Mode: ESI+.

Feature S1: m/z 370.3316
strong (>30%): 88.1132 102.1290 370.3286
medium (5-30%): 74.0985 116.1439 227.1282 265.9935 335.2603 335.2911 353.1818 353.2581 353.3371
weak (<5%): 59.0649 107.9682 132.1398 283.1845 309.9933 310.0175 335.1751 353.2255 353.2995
The ion is C22H44NO3+. Confidence 0.99. It comes off at 13.3 min.

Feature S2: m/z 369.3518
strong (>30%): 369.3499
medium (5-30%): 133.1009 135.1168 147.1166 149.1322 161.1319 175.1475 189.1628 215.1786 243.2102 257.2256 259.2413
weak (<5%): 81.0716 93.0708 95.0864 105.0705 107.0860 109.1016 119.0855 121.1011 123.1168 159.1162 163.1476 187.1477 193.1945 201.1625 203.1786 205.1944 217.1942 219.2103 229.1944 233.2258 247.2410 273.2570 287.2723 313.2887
The ion is C27H45+. Class: Steroids and steroid derivatives. Confidence 1.00. It comes off at 11.0 min.
Peak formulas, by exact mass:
  93.0708: C7H9+
  95.0864: C7H11+
  105.0705: C8H9+
  107.0860: C8H11+
  109.1016: C8H13+
  119.0855: C9H11+
  121.1011: C9H13+
  123.1168: C9H15+
  133.1009: C10H13+
  135.1168: C10H15+
  147.1166: C11H15+
  149.1322: C11H17+
  159.1162: C12H15+
  161.1319: C12H17+
  163.1476: C12H19+
  175.1475: C13H19+
  187.1477: C14H19+
  189.1628: C14H21+
  193.1945: C14H25+
  201.1625: C15H21+
  203.1786: C15H23+
  205.1944: C15H25+
  215.1786: C16H23+
  217.1942: C16H25+
  219.2103: C16H27+
  229.1944: C17H25+
  233.2258: C17H29+
  243.2102: C18H27+
  247.2410: C18H31+
  257.2256: C19H29+
  259.2413: C19H31+
  273.2570: C20H33+ (C7H12 lost)
  287.2723: C21H35+ (C6H10 lost)
  313.2887: C23H37+ (C4H8 lost)
  369.3499: C27H45+ (precursor)

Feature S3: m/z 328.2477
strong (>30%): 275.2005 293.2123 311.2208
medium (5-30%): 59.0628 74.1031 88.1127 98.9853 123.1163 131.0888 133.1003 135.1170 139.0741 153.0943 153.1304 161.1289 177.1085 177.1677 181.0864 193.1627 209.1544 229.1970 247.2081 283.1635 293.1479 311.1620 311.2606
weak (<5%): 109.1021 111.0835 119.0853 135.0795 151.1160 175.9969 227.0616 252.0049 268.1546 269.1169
The ion is C18H34NO4+. Confidence 0.98. It comes off at 7.5 min.
Peak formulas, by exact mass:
  109.1021: C8H13+
  119.0853: C9H11+
  123.1163: C9H15+
  133.1003: C10H13+
  135.0795: C9H11O+
  135.1170: C10H15+
  139.0741: C8H11O2+
  209.1544: C13H21O2+
  275.2005: C18H27O2+ (2 H2O + NH3 lost)
  293.2123: C18H29O3+ (H2O + NH3 lost)
  311.2208: C18H31O4+ (NH3 lost)

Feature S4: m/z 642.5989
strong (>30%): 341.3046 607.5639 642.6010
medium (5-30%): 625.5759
Head-group and chain ions give diacylglycerol: DG 18:0_18:0, C39H76O5, [M+NH4]+. It comes off at 8.8 min.
Peak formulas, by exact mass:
  341.3046: C21H41O3+
  607.5639: C39H75O4+ (H2O + NH3 lost)
  625.5759: C39H77O5+ (NH3 lost)
  642.6010: C39H80NO5+ (precursor)

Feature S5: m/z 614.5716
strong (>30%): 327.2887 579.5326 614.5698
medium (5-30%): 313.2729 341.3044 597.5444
diacylglycerol; DG 17:0_17:0; C37H72O5; [M+NH4]+. The spectrum gives chain length, not branching or attachment site. It comes off at 8.3 min.
Peak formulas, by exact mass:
  313.2729: C19H37O3+
  327.2887: C20H39O3+
  341.3044: C21H41O3+
  579.5326: C37H71O4+ (H2O + NH3 lost)
  597.5444: C37H73O5+ (NH3 lost)
  614.5698: C37H76NO5+ (precursor)

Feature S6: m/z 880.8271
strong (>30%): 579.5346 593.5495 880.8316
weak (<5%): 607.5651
C55H110NO6+; most likely C55H106O6 as [M+NH4]+. No structure assigned. Class: Glycerolipids. Confidence 1.00. It comes off at 11.0 min.
Peak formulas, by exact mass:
  579.5346: C37H71O4+
  593.5495: C38H73O4+
  607.5651: C39H75O4+
  880.8316: C55H110NO6+ (precursor)

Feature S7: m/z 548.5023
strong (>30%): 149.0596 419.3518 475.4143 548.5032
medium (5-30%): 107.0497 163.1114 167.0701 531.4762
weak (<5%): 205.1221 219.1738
The ion is C35H66NO3+. Class: Fatty Acyls. Confidence 1.00. It comes off at 8.1 min.
Peak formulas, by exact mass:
  107.0497: C7H7O+
  149.0596: C9H9O2+
  163.1114: C11H15O+
  167.0701: C9H11O3+
  419.3518: C27H47O3+
  475.4143: C31H55O3+ (C4H11N lost)
  531.4762: C35H63O3+ (NH3 lost)
  548.5032: C35H66NO3+ (precursor)

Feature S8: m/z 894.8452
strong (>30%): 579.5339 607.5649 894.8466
C56H112NO6+; most likely C56H108O6 as [M+NH4]+. No structure assigned. Class: Glycerolipids. Confidence 0.99. It comes off at 11.1 min.
Peak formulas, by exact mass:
  579.5339: C37H71O4+
  607.5649: C39H75O4+
  894.8466: C56H112NO6+ (precursor)

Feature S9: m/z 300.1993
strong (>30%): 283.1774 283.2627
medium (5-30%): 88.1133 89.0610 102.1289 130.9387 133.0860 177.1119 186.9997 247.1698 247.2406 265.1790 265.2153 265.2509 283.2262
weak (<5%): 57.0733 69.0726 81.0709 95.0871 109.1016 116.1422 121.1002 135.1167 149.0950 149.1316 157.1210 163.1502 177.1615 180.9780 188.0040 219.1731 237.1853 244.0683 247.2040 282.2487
The ion is C12H30NO7+. Class: Organooxygen compounds. Confidence 0.96. It comes off at 12.5 min.
Peak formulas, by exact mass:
  89.0610: C4H9O2+
  133.0860: C6H13O3+
  283.1774: C12H27O7+ (NH3 lost)

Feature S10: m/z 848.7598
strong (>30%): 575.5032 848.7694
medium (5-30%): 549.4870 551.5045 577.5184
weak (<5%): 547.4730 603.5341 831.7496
Ion formula probably C53H102NO6+. It comes off at 10.4 min.
Peak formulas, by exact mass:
  549.4870: C35H65O4+
  551.5045: C35H67O4+
  575.5032: C37H67O4+
  577.5184: C37H69O4+
  603.5341: C39H71O4+
  848.7694: C53H102NO6+ (precursor)

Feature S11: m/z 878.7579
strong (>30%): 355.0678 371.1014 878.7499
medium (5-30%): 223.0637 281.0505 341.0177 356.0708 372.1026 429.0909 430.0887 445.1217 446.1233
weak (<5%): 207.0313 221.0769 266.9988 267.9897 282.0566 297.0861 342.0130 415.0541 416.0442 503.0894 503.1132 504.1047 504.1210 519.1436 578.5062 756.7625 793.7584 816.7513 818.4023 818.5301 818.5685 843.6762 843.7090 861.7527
No confident match or formula. It comes off at 9.8 min.

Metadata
Run type: standard
Material: standard lipid mix
Data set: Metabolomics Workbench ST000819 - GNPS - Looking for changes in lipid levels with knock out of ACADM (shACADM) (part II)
